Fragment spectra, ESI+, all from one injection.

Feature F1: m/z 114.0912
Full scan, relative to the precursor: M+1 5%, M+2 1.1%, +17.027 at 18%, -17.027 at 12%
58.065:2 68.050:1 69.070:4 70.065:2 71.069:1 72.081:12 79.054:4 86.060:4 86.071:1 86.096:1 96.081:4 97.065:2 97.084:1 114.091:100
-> Ion formula C6H12NO+; adduct and structure open. (p = 1.00). Retention time: 2563 s.
Fragment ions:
58.065: C3H8N+ loss of C3H4O
68.050: C4H6N+ loss of C2H6O
69.070: C5H9+ loss of CH3NO
70.065: C4H8N+ loss of C2H4O
72.081: C4H10N+ loss of C2H2O
79.054: C6H7+ loss of H2O + NH3
86.060: C4H8NO+ loss of C2H4
86.096: C5H12N+ loss of CO
96.081: C6H10N+ loss of H2O
97.065: C6H9O+ loss of NH3
114.091: precursor

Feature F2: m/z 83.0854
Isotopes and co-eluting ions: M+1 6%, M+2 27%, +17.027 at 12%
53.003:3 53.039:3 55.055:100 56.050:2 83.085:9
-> Ion formula C6H11+; adduct and structure open. (p = 0.99). Retention time: 2564 s.
Fragment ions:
55.055: C4H7+ loss of C2H4
83.085: precursor

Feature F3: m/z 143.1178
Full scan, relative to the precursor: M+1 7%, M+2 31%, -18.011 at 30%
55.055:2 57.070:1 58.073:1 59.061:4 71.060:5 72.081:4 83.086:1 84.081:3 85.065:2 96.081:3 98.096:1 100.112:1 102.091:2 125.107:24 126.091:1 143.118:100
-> Ion formula C7H15N2O+; adduct and structure open. (p = 0.92). Retention time: 2572 s.
Fragment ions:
55.055: C4H7+ loss of C3H8N2O
57.070: C4H9+ loss of C3H6N2O
59.061: C2H7N2+ loss of C5H8O
71.060: C3H7N2+ loss of C4H8O
72.081: C4H10N+ loss of C3H5NO
83.086: C6H11+ loss of CH4N2O
84.081: C5H10N+ loss of C2H5NO
85.065: C5H9O+ loss of C2H6N2
96.081: C6H10N+ loss of CH5NO
100.112: C6H14N+ loss of HNCO
102.091: C5H12NO+ loss of C2H3N
125.107: C7H13N2+ loss of H2O
143.118: precursor

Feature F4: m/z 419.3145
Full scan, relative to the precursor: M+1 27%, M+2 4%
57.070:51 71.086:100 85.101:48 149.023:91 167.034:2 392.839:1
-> The ion is best explained as C26H43O4+. Retention time: 2589 s.
Fragment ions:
57.070: C4H9+
71.086: C5H11+
85.101: C6H13+
149.023: C8H5O3+

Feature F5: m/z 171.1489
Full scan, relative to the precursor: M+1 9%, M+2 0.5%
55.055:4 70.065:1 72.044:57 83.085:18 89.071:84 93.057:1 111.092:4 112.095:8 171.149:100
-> Ion C9H19N2O+, likely [M+H]+ of C9H18N2O; structure open. (p = 0.91). Retention time: 2569 s.
Fragment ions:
55.055: C4H7+
72.044: C3H6NO+ loss of C6H13N
83.085: C6H11+ loss of C3H8N2O
89.071: C3H9N2O+ loss of C6H10
111.092: C6H11N2+ loss of C3H8O
171.149: precursor
Candidates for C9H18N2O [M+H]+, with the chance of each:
3-Cyclohexyl-1,1-dimethylurea, CN(C)C(=O)NC1CCCCC1: 0.28
other: 0.72

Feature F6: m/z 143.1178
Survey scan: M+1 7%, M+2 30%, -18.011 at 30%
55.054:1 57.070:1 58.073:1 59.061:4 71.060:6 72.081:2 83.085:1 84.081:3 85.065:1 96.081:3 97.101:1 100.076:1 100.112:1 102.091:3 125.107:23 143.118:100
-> Ion formula C7H15N2O+; adduct and structure open. (p = 0.92). Retention time: 2579 s.
Fragment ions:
55.054: C4H7+ loss of C3H8N2O
57.070: C4H9+ loss of C3H6N2O
59.061: C2H7N2+ loss of C5H8O
71.060: C3H7N2+ loss of C4H8O
72.081: C4H10N+ loss of C3H5NO
84.081: C5H10N+ loss of C2H5NO
85.065: C5H9O+ loss of C2H6N2
96.081: C6H10N+ loss of CH5NO
102.091: C5H12NO+ loss of C2H3N
125.107: C7H13N2+ loss of H2O
143.118: precursor

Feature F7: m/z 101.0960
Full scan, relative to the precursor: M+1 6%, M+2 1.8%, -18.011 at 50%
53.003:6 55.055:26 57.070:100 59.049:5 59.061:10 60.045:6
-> Ion C6H13O+, likely [M+H]+ of C6H12O; structure open. (p = 0.91). Retention time: 2584 s.
Fragment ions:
55.055: C4H7+ loss of C2H6O
57.070: C4H9+ loss of C2H4O
59.049: C3H7O+ loss of C3H6
Candidates, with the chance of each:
n-Butyl vinyl ether, C=COCCCC as [M+H]+: 0.16
2-Butoxyethanol, CCCCOCCO as [M+H-H2O]+: 0.04
1-ethenoxy-2-methylpropane, C=COCC(C)C as [M+H]+: 0.04
3-methylpentanal, CCC(C)CC=O as [M+H]+: 0.03
3,3-Dimethylbutyraldehyde, CC(C)(C)CC=O as [M+H]+: 0.03
other: 0.70

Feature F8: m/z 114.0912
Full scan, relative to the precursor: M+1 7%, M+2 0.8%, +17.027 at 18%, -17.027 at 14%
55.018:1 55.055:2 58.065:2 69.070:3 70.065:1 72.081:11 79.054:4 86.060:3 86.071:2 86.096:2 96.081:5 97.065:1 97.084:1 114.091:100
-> Ion formula C6H12NO+; adduct and structure open. (p = 1.00). Retention time: 2580 s.
Fragment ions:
55.018: C3H3O+ loss of C3H9N
55.055: C4H7+ loss of C2H5NO
58.065: C3H8N+ loss of C3H4O
69.070: C5H9+ loss of CH3NO
70.065: C4H8N+ loss of C2H4O
72.081: C4H10N+ loss of C2H2O
79.054: C6H7+ loss of H2O + NH3
86.060: C4H8NO+ loss of C2H4
86.096: C5H12N+ loss of CO
96.081: C6H10N+ loss of H2O
97.065: C6H9O+ loss of NH3
114.091: precursor

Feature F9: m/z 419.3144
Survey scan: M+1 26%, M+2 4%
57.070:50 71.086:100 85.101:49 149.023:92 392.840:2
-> The ion is best explained as C26H43O4+. Retention time: 2582 s.
Fragment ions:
57.070: C4H9+
71.086: C5H11+
85.101: C6H13+
149.023: C8H5O3+

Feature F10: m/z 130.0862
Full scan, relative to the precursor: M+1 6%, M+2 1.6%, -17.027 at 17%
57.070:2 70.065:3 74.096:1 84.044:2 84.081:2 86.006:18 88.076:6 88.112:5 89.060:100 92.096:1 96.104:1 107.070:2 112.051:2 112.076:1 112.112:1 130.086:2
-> Ion formula C6H12NO2+; adduct and structure open. (p = 0.98). Retention time: 2563 s.
Fragment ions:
88.076: C4H10NO+ loss of C2H2O
89.060: C4H9O2+ loss of C2H3N
130.086: precursor

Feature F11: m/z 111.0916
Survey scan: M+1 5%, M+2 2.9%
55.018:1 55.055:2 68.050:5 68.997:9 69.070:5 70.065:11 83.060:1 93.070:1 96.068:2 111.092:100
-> Ion formula C6H11N2+; adduct and structure open. (p = 0.97). Retention time: 2577 s.
Fragment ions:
55.055: C4H7+ loss of C2H4N2
68.050: C4H6N+ loss of C2H5N
69.070: C5H9+ loss of CH2N2
70.065: C4H8N+ loss of C2H3N
83.060: C4H7N2+ loss of C2H4
111.092: precursor

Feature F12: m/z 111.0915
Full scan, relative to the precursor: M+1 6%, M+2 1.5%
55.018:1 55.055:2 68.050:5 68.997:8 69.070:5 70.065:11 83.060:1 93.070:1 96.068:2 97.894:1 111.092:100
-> Ion formula C6H11N2+; adduct and structure open. (p = 0.97). Retention time: 2584 s.
Fragment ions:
55.055: C4H7+ loss of C2H4N2
68.050: C4H6N+ loss of C2H5N
69.070: C5H9+ loss of CH2N2
70.065: C4H8N+ loss of C2H3N
83.060: C4H7N2+ loss of C2H4
111.092: precursor

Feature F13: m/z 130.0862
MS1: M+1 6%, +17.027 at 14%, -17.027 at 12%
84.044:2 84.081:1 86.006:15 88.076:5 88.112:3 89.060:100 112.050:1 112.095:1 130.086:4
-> Ion formula C6H12NO2+; adduct and structure open. (p = 0.98). Retention time: 2590 s.
Fragment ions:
88.076: C4H10NO+ loss of C2H2O
89.060: C4H9O2+ loss of C2H3N
130.086: precursor

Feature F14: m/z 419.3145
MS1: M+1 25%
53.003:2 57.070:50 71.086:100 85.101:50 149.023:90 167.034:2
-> Level 4: C26H43O4+. Retention time: 2567 s.
Fragment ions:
57.070: C4H9+
71.086: C5H11+
85.101: C6H13+
149.023: C8H5O3+

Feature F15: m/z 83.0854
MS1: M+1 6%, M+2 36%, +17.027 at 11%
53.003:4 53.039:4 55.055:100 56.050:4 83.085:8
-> Ion formula C6H11+; adduct and structure open. (p = 0.99). Retention time: 2579 s.
Fragment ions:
55.055: C4H7+ loss of C2H4
83.085: precursor

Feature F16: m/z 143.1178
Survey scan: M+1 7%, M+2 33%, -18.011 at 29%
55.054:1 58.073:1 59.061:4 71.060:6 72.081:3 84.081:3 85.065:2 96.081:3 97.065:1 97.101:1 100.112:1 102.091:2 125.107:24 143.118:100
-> Ion formula C7H15N2O+; adduct and structure open. (p = 0.92). Retention time: 2564 s.
Fragment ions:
55.054: C4H7+ loss of C3H8N2O
59.061: C2H7N2+ loss of C5H8O
71.060: C3H7N2+ loss of C4H8O
72.081: C4H10N+ loss of C3H5NO
84.081: C5H10N+ loss of C2H5NO
85.065: C5H9O+ loss of C2H6N2
96.081: C6H10N+ loss of CH5NO
100.112: C6H14N+ loss of HNCO
102.091: C5H12NO+ loss of C2H3N
125.107: C7H13N2+ loss of H2O
143.118: precursor

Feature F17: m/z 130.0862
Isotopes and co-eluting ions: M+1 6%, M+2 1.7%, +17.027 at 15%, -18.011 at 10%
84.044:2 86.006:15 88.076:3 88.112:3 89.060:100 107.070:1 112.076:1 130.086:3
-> Ion formula C6H12NO2+; adduct and structure open. (p = 0.98). Retention time: 2572 s.
Fragment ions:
89.060: C4H9O2+ loss of C2H3N
130.086: precursor

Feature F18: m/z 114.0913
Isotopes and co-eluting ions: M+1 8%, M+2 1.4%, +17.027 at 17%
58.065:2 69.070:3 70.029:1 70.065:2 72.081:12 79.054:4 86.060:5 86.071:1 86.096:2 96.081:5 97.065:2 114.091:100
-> Ion formula C6H12NO+; adduct and structure open. (p = 1.00). Retention time: 2570 s.
Fragment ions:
58.065: C3H8N+ loss of C3H4O
69.070: C5H9+ loss of CH3NO
70.029: C3H4NO+ loss of C3H8
70.065: C4H8N+ loss of C2H4O
72.081: C4H10N+ loss of C2H2O
79.054: C6H7+ loss of H2O + NH3
86.060: C4H8NO+ loss of C2H4
86.096: C5H12N+ loss of CO
96.081: C6H10N+ loss of H2O
97.065: C6H9O+ loss of NH3
114.091: precursor

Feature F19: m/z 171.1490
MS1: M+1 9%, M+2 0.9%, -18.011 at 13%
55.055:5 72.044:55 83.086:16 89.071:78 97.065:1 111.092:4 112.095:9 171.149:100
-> Ion C9H19N2O+, likely [M+H]+ of C9H18N2O; structure open. (p = 0.91). Retention time: 2576 s.
Fragment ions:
55.055: C4H7+
72.044: C3H6NO+ loss of C6H13N
83.086: C6H11+ loss of C3H8N2O
89.071: C3H9N2O+ loss of C6H10
111.092: C6H11N2+ loss of C3H8O
171.149: precursor
Candidates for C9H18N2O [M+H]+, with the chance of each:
3-Cyclohexyl-1,1-dimethylurea, CN(C)C(=O)NC1CCCCC1: 0.28
other: 0.72

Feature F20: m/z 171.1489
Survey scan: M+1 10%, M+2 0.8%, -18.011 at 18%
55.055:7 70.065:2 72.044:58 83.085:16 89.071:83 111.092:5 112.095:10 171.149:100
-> Ion C9H19N2O+, likely [M+H]+ of C9H18N2O; structure open. (p = 0.91). Retention time: 2583 s.
Fragment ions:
55.055: C4H7+
72.044: C3H6NO+ loss of C6H13N
83.085: C6H11+ loss of C3H8N2O
89.071: C3H9N2O+ loss of C6H10
111.092: C6H11N2+ loss of C3H8O
171.149: precursor
Candidates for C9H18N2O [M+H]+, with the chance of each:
3-Cyclohexyl-1,1-dimethylurea, CN(C)C(=O)NC1CCCCC1: 0.28
other: 0.72

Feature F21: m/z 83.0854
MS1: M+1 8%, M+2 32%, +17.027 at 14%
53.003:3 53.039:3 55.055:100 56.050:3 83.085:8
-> Ion formula C6H11+; adduct and structure open. (p = 0.99). Retention time: 2572 s.
Fragment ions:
55.055: C4H7+ loss of C2H4
83.085: precursor

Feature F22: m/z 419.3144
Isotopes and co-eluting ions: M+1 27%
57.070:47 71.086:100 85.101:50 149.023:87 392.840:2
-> Precursor ion composition C26H43O4+; no structure assigned. Retention time: 2574 s.
Fragment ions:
57.070: C4H9+
71.086: C5H11+
85.101: C6H13+
149.023: C8H5O3+

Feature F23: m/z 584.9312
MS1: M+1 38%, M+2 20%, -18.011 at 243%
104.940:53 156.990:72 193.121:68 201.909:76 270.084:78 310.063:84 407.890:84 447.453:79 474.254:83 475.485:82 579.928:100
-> Not annotated. Retention time: 2585 s.

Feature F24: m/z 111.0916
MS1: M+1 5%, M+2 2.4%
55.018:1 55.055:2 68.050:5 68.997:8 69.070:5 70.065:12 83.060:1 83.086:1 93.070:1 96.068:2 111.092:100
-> Ion formula C6H11N2+; adduct and structure open. (p = 0.97). Retention time: 2569 s.
Fragment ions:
55.055: C4H7+ loss of C2H4N2
68.050: C4H6N+ loss of C2H5N
69.070: C5H9+ loss of CH2N2
70.065: C4H8N+ loss of C2H3N
83.060: C4H7N2+ loss of C2H4
111.092: precursor

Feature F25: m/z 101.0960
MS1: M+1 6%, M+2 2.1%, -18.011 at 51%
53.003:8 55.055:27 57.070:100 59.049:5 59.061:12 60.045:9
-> Ion C6H13O+, likely [M+H]+ of C6H12O; structure open. Likely class: Organooxygen compounds. (p = 0.91). Retention time: 2576 s.
Fragment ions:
55.055: C4H7+ loss of C2H6O
57.070: C4H9+ loss of C2H4O
59.049: C3H7O+ loss of C3H6
Candidates, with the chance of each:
n-Butyl vinyl ether, C=COCCCC as [M+H]+: 0.16
2-Butoxyethanol, CCCCOCCO as [M+H-H2O]+: 0.04
1-ethenoxy-2-methylpropane, C=COCC(C)C as [M+H]+: 0.04
3-methylpentanal, CCC(C)CC=O as [M+H]+: 0.03
3,3-Dimethylbutyraldehyde, CC(C)(C)CC=O as [M+H]+: 0.03
other: 0.70

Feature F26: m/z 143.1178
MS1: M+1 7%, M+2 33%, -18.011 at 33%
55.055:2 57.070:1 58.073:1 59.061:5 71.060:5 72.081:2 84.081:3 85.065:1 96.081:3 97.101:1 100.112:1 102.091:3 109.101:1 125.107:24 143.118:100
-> Ion formula C7H15N2O+; adduct and structure open. (p = 0.92). Retention time: 2586 s.
Fragment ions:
55.055: C4H7+ loss of C3H8N2O
57.070: C4H9+ loss of C3H6N2O
59.061: C2H7N2+ loss of C5H8O
71.060: C3H7N2+ loss of C4H8O
72.081: C4H10N+ loss of C3H5NO
84.081: C5H10N+ loss of C2H5NO
85.065: C5H9O+ loss of C2H6N2
96.081: C6H10N+ loss of CH5NO
100.112: C6H14N+ loss of HNCO
102.091: C5H12NO+ loss of C2H3N
125.107: C7H13N2+ loss of H2O
143.118: precursor

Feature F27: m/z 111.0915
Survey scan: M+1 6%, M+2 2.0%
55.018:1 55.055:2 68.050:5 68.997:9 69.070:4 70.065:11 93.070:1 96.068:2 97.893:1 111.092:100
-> Ion formula C6H11N2+; adduct and structure open. (p = 0.97). Retention time: 2562 s.
Fragment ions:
55.055: C4H7+ loss of C2H4N2
68.050: C4H6N+ loss of C2H5N
69.070: C5H9+ loss of CH2N2
70.065: C4H8N+ loss of C2H3N
111.092: precursor

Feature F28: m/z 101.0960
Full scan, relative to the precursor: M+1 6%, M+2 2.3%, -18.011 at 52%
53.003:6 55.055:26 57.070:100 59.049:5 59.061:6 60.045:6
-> Ion C6H13O+, likely [M+H]+ of C6H12O; structure open. Likely class: Organooxygen compounds. (p = 0.91). Retention time: 2569 s.
Fragment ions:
55.055: C4H7+ loss of C2H6O
57.070: C4H9+ loss of C2H4O
59.049: C3H7O+ loss of C3H6
Candidates, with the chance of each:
n-Butyl vinyl ether, C=COCCCC as [M+H]+: 0.16
2-Butoxyethanol, CCCCOCCO as [M+H-H2O]+: 0.04
1-ethenoxy-2-methylpropane, C=COCC(C)C as [M+H]+: 0.04
3-methylpentanal, CCC(C)CC=O as [M+H]+: 0.03
3,3-Dimethylbutyraldehyde, CC(C)(C)CC=O as [M+H]+: 0.03
other: 0.70

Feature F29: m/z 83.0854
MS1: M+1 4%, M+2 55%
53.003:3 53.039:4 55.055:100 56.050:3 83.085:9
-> Ion formula C6H11+; adduct and structure open. (p = 0.99). Retention time: 2587 s.
Fragment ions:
55.055: C4H7+ loss of C2H4
83.085: precursor

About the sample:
Species: Mus musculus
Instrument: Thermo Exactive Plus Orbitrap
Genotype: wild type
Time: 9 h
Treatment: cystine starvation
Method: HILIC, positive mode
Material: bone marrow-derived macrophages
This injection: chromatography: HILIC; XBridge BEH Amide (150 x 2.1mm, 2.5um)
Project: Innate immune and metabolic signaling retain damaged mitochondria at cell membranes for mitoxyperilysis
